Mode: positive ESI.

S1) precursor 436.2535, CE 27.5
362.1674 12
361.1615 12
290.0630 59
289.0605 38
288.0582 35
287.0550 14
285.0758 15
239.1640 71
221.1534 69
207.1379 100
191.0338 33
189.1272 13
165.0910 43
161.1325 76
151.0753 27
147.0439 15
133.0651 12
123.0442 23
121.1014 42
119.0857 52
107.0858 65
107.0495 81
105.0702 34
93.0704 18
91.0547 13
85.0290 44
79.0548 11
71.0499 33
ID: C20H38NO9+; most likely C20H34O9 as [M+NH4]+. No structure assigned.
Peak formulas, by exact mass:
- 71.0499 = C4H7O+
- 79.0548 = C6H7+
- 85.0290 = C4H5O2+
- 91.0547 = C7H7+
- 93.0704 = C7H9+
- 105.0702 = C8H9+
- 107.0495 = C7H7O+
- 107.0858 = C8H11+
- 119.0857 = C9H11+
- 121.1014 = C9H13+
- 123.0442 = C7H7O2+
- 133.0651 = C9H9O+
- 147.0439 = C9H7O2+
- 151.0753 = C9H11O2+
- 161.1325 = C12H17+
- 165.0910 = C10H13O2+
- 189.1272 = C13H17O+
- 191.0338 = C10H7O4+
- 207.1379 = C13H19O2+
- 221.1534 = C14H21O2+
- 239.1640 = C14H23O3+

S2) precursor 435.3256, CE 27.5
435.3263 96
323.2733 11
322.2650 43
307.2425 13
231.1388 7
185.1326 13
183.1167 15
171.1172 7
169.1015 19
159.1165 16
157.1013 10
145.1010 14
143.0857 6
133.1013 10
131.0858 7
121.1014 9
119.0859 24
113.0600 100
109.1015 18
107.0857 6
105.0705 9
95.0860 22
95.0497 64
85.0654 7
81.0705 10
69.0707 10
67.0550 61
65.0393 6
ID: Ion formula C30H43O2+; adduct and structure open.
Peak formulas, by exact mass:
- 65.0393 = C5H5+
- 67.0550 = C5H7+
- 69.0707 = C5H9+
- 81.0705 = C6H9+
- 85.0654 = C5H9O+
- 95.0497 = C6H7O+
- 95.0860 = C7H11+
- 105.0705 = C8H9+
- 107.0857 = C8H11+
- 109.1015 = C8H13+
- 113.0600 = C6H9O2+
- 119.0859 = C9H11+
- 121.1014 = C9H13+
- 131.0858 = C10H11+
- 133.1013 = C10H13+
- 143.0857 = C11H11+
- 145.1010 = C11H13+
- 157.1013 = C12H13+
- 159.1165 = C12H15+
- 169.1015 = C13H13+
- 171.1172 = C13H15+
- 183.1167 = C14H15+
- 185.1326 = C14H17+
- 231.1388 = C15H19O2+
- 307.2425 = C23H31+
- 322.2650 = C24H34+•
- 323.2733 = C24H35+
- 435.3263 = precursor

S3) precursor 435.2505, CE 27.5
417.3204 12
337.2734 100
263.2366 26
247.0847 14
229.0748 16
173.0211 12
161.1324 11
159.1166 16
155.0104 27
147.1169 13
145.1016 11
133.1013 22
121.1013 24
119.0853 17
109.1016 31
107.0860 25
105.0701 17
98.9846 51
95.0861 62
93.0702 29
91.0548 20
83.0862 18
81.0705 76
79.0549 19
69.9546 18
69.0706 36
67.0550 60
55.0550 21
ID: C21H40O7P+; most likely C21H39O7P as [M+H]+. No structure assigned.
Peak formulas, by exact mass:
- 55.0550 = C4H7+
- 67.0550 = C5H7+
- 69.0706 = C5H9+
- 79.0549 = C6H7+
- 81.0705 = C6H9+
- 83.0862 = C6H11+
- 91.0548 = C7H7+
- 93.0702 = C7H9+
- 95.0861 = C7H11+
- 98.9846 = H4O4P+
- 105.0701 = C8H9+
- 107.0860 = C8H11+
- 109.1016 = C8H13+
- 119.0853 = C9H11+
- 121.1013 = C9H13+
- 133.1013 = C10H13+
- 145.1016 = C11H13+
- 147.1169 = C11H15+
- 155.0104 = C3H8O5P+
- 159.1166 = C12H15+
- 161.1324 = C12H17+
- 173.0211 = C3H10O6P+
- 263.2366 = C18H31O+
- 337.2734 = C21H37O3+ loss of H3PO4

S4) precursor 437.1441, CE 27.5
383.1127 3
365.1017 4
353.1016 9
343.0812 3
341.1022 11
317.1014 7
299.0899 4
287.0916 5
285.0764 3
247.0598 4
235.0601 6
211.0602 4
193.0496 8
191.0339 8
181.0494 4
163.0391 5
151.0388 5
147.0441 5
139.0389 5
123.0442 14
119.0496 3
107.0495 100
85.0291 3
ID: [M+H]+ of Nothofagin (C21H24O10); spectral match. O=C(CCc1ccc(O)cc1)c1c(O)cc(O)c(C2OC(CO)C(O)C(O)C2O)c1O The spectrum does not separate it from Phloridzin (O=C(CCc1ccc(O)cc1)c1c(O)cc(O)cc1OC1OC(CO)C(O)C(O)C1O).
Peak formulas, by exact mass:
- 85.0291 = C4H5O2+
- 107.0495 = C7H7O+
- 123.0442 = C7H7O2+
- 139.0389 = C7H7O3+
- 147.0441 = C9H7O2+
- 151.0388 = C8H7O3+
- 163.0391 = C9H7O3+
- 181.0494 = C9H9O4+
- 193.0496 = C10H9O4+
- 211.0602 = C10H11O5+
- 235.0601 = C12H11O5+
- 247.0598 = C13H11O5+
- 287.0916 = C16H15O5+
- 317.1014 = C17H17O6+
- 341.1022 = C19H17O6+ loss of C2H8O4
- 353.1016 = C20H17O6+ loss of CH8O4
- 365.1017 = C21H17O6+ loss of H8O4
- 383.1127 = C21H19O7+ loss of 3 H2O

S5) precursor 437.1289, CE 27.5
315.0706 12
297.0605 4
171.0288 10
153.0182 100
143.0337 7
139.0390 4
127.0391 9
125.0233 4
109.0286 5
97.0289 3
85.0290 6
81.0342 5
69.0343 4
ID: The ion is best explained as C17H25O13+.
Peak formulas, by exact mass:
- 69.0343 = C4H5O+
- 81.0342 = C5H5O+
- 85.0290 = C4H5O2+
- 109.0286 = C6H5O2+
- 125.0233 = C6H5O3+
- 127.0391 = C6H7O3+
- 143.0337 = C6H7O4+
- 153.0182 = C7H5O4+
- 171.0288 = C7H7O5+
- 315.0706 = C13H15O9+

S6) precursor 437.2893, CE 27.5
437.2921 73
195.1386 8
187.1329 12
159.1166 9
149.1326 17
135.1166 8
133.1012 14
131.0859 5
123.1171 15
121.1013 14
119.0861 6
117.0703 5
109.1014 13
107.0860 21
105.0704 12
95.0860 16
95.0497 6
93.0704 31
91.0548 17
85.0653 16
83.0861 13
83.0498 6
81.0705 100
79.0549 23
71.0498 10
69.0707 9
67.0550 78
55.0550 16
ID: Ion formula C25H41O6+; adduct and structure open.
Peak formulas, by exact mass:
- 55.0550 = C4H7+
- 67.0550 = C5H7+
- 69.0707 = C5H9+
- 71.0498 = C4H7O+
- 79.0549 = C6H7+
- 81.0705 = C6H9+
- 83.0498 = C5H7O+
- 83.0861 = C6H11+
- 85.0653 = C5H9O+
- 91.0548 = C7H7+
- 93.0704 = C7H9+
- 95.0497 = C6H7O+
- 95.0860 = C7H11+
- 105.0704 = C8H9+
- 107.0860 = C8H11+
- 109.1014 = C8H13+
- 117.0703 = C9H9+
- 119.0861 = C9H11+
- 121.1013 = C9H13+
- 123.1171 = C9H15+
- 131.0859 = C10H11+
- 133.1012 = C10H13+
- 135.1166 = C10H15+
- 149.1326 = C11H17+
- 159.1166 = C12H15+
- 187.1329 = C10H19O3+
- 195.1386 = C12H19O2+
- 437.2921 = precursor

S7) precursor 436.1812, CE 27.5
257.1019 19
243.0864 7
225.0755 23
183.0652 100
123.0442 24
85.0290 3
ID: C18H30NO11+ fits the precursor and fragments; [M+NH4]+ of C18H26O11. Structure not assigned.
Peak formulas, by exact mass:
- 123.0442 = C7H7O2+
- 183.0652 = C9H11O4+
- 225.0755 = C11H13O5+
- 243.0864 = C11H15O6+
- 257.1019 = C12H17O6+

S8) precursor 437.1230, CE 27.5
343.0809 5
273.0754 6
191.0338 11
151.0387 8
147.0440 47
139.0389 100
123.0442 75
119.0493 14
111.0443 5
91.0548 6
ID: C24H21O8+; most likely C24H20O8 as [M+H]+. No structure assigned.
Peak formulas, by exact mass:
- 91.0548 = C7H7+
- 111.0443 = C6H7O2+
- 119.0493 = C8H7O+
- 123.0442 = C7H7O2+
- 139.0389 = C7H7O3+
- 147.0440 = C9H7O2+
- 151.0387 = C8H7O3+
- 191.0338 = C10H7O4+
- 273.0754 = C15H13O5+
- 343.0809 = C18H15O7+ loss of C6H6O
Chance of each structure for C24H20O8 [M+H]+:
- 0.20 O=C(C=Cc1ccc(O)cc1)OC1Cc2c(O)cc(O)cc2OC1c1ccc(O)c(O)c1 (in silico)
- 0.80 none of these

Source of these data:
Source given for the study: Vernicia fordii
Mass spectrometer: Q Exactive
Study: Reference metabolome of Vernicia fordii, several tissues, redundant spectra removed
